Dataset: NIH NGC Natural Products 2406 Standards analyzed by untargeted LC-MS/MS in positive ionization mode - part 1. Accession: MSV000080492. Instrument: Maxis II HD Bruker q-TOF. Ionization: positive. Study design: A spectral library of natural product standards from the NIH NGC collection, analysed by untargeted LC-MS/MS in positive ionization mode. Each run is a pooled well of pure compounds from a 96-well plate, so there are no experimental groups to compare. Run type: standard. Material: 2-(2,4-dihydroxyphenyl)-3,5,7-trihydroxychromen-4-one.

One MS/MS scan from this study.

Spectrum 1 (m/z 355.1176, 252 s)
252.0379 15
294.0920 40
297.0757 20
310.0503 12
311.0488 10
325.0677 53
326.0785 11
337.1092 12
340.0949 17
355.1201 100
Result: Composition C20H19O6+; not identified further. Estimated probability 0.91.
Assigned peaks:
m/z 297.0757 C17H13O5+ loss of C3H6O
m/z 325.0677 C18H13O6+ loss of C2H6
m/z 337.1092 C20H17O5+ loss of H2O
m/z 355.1201 C20H19O6+ precursor
Ranked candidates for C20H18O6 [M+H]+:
COc1cc(O)c2c(=O)c3c4c(c(OC)cc3oc2c1)OC(C)(C)C=C4 (0.10)
not listed (0.90)
